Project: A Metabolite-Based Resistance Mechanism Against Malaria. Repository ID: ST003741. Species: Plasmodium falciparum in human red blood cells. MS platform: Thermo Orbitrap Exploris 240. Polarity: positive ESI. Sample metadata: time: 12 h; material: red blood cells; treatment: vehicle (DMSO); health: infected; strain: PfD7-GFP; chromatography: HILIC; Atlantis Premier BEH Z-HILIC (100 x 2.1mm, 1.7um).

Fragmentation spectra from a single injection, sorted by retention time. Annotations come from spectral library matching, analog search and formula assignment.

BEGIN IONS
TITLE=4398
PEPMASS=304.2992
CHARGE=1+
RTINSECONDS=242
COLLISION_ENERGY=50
50.9423 2
58.0650 33 C3H8N+
72.0804 2
91.0541 100 C7H7+
212.2369 28 C14H30N+ loss of C7H8
295.0558 2
304.2996 53 C21H38N+ (precursor)
END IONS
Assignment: Ion formula C21H38N+; adduct and structure open.

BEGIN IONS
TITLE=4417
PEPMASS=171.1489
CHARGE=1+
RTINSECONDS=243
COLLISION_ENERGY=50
46.0651 74 C2H8N+
55.0543 35 C4H7+
72.0446 100 C3H6NO+ loss of C6H13N
83.0860 29 C6H11+ from *C1CCCCC1
89.0711 53 C3H9N2O+ loss of C6H10
171.1499 56 C9H19N2O+ (precursor)
END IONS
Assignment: Best structure, with high confidence: 3-Cyclohexyl-1,1-dimethylurea, CN(C)C(=O)NC1CCCCC1 (C9H18N2O, [M+H]+). Likely class: Organic carbonic acids and derivatives.
Structure candidates for C9H18N2O [M+H]+, most likely first: 3-Cyclohexyl-1,1-dimethylurea, CN(C)C(=O)NC1CCCCC1: 0.92 | not listed: 0.08

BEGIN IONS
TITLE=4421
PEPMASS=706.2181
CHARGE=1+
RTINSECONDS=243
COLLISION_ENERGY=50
157.1622 47
164.0625 46
173.8117 49
186.9259 45 C5H2BrNO2+•
242.9492 52 C4H3BrF3N4+
410.1322 48
498.1435 69
557.1638 97
616.1760 100 C31H34BrF3N3O2+ loss of C2H6N2O2
END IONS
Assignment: Level 4: C33H39BrF3N5O4 | [M+H]+.

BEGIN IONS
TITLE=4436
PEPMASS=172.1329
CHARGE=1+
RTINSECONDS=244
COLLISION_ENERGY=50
48.0682 24
67.0544 100 C5H7+
71.0185 26
86.9823 25
93.8623 25
109.1015 33 C8H13+ loss of CH5NO2
166.8509 27
END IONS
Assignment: Ion formula C9H18NO2+; adduct and structure open.

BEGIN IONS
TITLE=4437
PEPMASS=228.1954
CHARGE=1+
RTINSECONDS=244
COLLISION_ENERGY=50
55.0543 50 C4H7+
60.0809 75 C3H10N+
86.1205 68
95.0854 100 C7H11+
100.0498 51
109.1014 65 C8H13+
169.0072 54
182.8427 52
224.2670 52
END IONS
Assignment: Ion formula C13H26NO2+; adduct and structure open.

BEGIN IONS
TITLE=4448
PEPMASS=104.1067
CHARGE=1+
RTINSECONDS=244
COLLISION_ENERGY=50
42.0337 1 C2H4N+ loss of C3H10O
44.0493 1
45.0334 5 C2H5O+ loss of C3H9N
58.0650 2 C3H8N+ loss of C2H6O
60.0807 17 C3H10N+ loss of C2H4O
104.1069 100 C5H14NO+ (precursor)
END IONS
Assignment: Ion formula C5H14NO+; adduct and structure open. Likely class: Organonitrogen compounds.

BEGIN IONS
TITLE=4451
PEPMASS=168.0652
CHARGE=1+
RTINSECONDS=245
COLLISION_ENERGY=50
67.0546 8 C5H7+
94.0652 14 C6H8N+ loss of C2H2O3
122.0596 11 C7H8NO+ loss of CH2O2
150.0547 100 C8H8NO2+ loss of H2O
168.0685 18
END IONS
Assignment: C8H10NO3+; most likely C8H9NO3 as [M+H]+. No structure assigned. Likely class: Pyridines and derivatives.
Structure candidates for C8H9NO3 [M+H]+, most likely first: Pyridoxal, Cc1ncc(CO)c(C=O)c1O: 0.15 | not listed: 0.85

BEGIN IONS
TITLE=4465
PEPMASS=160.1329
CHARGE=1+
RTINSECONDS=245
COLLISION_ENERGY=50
43.0177 4 C2H3O+
44.0494 1
55.0541 53 C4H7+
57.0335 1
58.0650 1
59.0490 10 C3H7O+
60.0807 46 C3H10N+
83.0490 12 C5H7O+ loss of C3H11NO
101.0595 48 C5H9O2+ loss of C3H9N
160.1329 100 C8H18NO2+ (precursor)
END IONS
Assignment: Ion formula C8H18NO2+; adduct and structure open.

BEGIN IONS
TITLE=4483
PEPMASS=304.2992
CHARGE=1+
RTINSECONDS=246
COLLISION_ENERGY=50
50.0804 2
58.0650 34 C3H8N+
91.0541 100 C7H7+
98.1022 2
212.2372 24 C14H30N+ loss of C7H8
304.2993 62 C21H38N+ (precursor)
END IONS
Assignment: Ion formula C21H38N+; adduct and structure open. Likely class: Benzene and substituted derivatives.

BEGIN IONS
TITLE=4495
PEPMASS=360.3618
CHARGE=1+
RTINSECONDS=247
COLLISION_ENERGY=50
58.0650 32 C3H8N+
91.0541 100 C7H7+
136.8576 31
206.9823 34
360.3628 63 C25H46N+ (precursor)
END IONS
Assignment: Ion formula C25H46N+; adduct and structure open. Likely class: Benzene and substituted derivatives.

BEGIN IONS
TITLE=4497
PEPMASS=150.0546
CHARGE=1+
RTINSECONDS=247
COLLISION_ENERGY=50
54.0742 19
67.0542 41 C5H7+ loss of C3HNO2
93.9482 21
94.0650 80 C6H8N+ loss of C2O2
106.0659 22 C7H8N+ loss of CO2
122.0605 35 C7H8NO+ loss of CO
150.0547 100 C8H8NO2+ (precursor)
END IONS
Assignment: Ion formula C8H8NO2+; adduct and structure open.
Structure candidates for C8H9NO3 [M+H-H2O]+, most likely first: Pyridoxal, Cc1ncc(CO)c(C=O)c1O: 0.24 | not listed: 0.76

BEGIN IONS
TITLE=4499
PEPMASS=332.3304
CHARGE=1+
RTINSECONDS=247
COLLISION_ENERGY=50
58.0650 40 C3H8N+
91.0541 100 C7H7+
240.2680 28 C16H34N+ loss of C7H8
332.3307 75 C23H42N+ (precursor)
END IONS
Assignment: Benzyl-dimethyl-tetradecylammonium, CCCCCCCCCCCCCC[N+](C)(C)Cc1ccccc1 or a close isomer (C23H42N, [M]+). Likely class: Benzene and substituted derivatives.
Structure candidates for C23H42N [M]+, most likely first: Benzyl-dimethyl-tetradecylammonium, CCCCCCCCCCCCCC[N+](C)(C)Cc1ccccc1: 0.97 | not listed: 0.03

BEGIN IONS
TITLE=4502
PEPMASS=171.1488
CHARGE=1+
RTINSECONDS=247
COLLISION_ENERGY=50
46.0651 84 C2H8N+
72.0439 100 C3H6NO+ loss of C6H13N
83.0859 27 C6H11+ from *C1CCCCC1
89.0712 62 C3H9N2O+ loss of C6H10
171.1495 61 C9H19N2O+ (precursor)
END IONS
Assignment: Best structure, with high confidence: 3-Cyclohexyl-1,1-dimethylurea, CN(C)C(=O)NC1CCCCC1 (C9H18N2O, [M+H]+).
Structure candidates for C9H18N2O [M+H]+, most likely first: 3-Cyclohexyl-1,1-dimethylurea, CN(C)C(=O)NC1CCCCC1: 0.92 | not listed: 0.08

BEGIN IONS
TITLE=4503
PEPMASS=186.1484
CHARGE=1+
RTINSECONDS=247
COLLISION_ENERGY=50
57.0700 16 C4H9+
58.0652 35 C3H8N+
81.0701 11 C6H9+
95.0852 19 C7H11+ loss of C3H9NO2
100.9667 19
103.9061 12
186.1487 100 C10H20NO2+ (precursor)
END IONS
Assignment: Ion formula C10H20NO2+; adduct and structure open.

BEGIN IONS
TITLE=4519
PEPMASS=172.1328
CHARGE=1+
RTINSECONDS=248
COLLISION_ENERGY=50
59.0492 32 C3H7O+
67.0542 100 C5H7+
109.1008 80 C8H13+ loss of CH5NO2
109.1210 31
END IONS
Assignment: Ion formula C9H18NO2+; adduct and structure open.

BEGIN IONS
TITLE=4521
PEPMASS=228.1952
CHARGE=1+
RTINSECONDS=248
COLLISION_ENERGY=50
50.0001 45
55.0542 59 C4H7+
67.0542 72 C5H7+
95.0856 100 C7H11+
112.0509 66
END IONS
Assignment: Ion formula C13H26NO2+; adduct and structure open.

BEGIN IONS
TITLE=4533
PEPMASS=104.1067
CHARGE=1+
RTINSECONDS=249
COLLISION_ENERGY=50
42.0337 2
44.0495 1 C2H6N+ loss of C3H8O
45.0334 4 C2H5O+ loss of C3H9N
58.0651 2 C3H8N+ dimethyliminium
59.0728 1
60.0807 18 C3H10N+ protonated trimethylamine
104.1069 100 C5H14NO+ (precursor)
END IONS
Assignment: Level 2: Choline | C5H14NO | [M]+ | C[N+](C)(C)CCO

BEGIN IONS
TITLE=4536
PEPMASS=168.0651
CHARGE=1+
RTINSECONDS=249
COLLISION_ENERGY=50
67.0544 8 C5H7+
94.0651 18 C6H8N+ loss of C2H2O3
122.0605 12 C7H8NO+ loss of CH2O2
150.0548 100 C8H8NO2+ loss of H2O
168.0665 16 C8H10NO3+ (precursor)
END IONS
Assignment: C8H10NO3+; most likely C8H9NO3 as [M+H]+. No structure assigned. Likely class: Pyridines and derivatives.
Structure candidates for C8H9NO3 [M+H]+, most likely first: Pyridoxal, Cc1ncc(CO)c(C=O)c1O: 0.15 | not listed: 0.85

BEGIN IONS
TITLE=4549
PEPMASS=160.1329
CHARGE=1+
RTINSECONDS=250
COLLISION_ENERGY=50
43.0177 3 C2H3O+
44.0493 1
55.0541 52 C4H7+
58.0653 1
59.0490 10 C3H7O+
60.0807 46 C3H10N+
73.0647 1
83.0490 12 C5H7O+ loss of C3H11NO
101.0595 52 C5H9O2+ loss of C3H9N
160.1330 100 C8H18NO2+ (precursor)
END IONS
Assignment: Ion formula C8H18NO2+; adduct and structure open.

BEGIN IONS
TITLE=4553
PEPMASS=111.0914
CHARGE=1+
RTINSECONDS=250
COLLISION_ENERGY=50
49.0617 3
70.0651 20 C4H8N+ loss of C2H3N
82.0524 3
83.0606 3 C4H7N2+ loss of C2H4
97.9385 3
111.0915 100 C6H11N2+ (precursor)
END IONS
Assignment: Ion formula C6H11N2+; adduct and structure open.
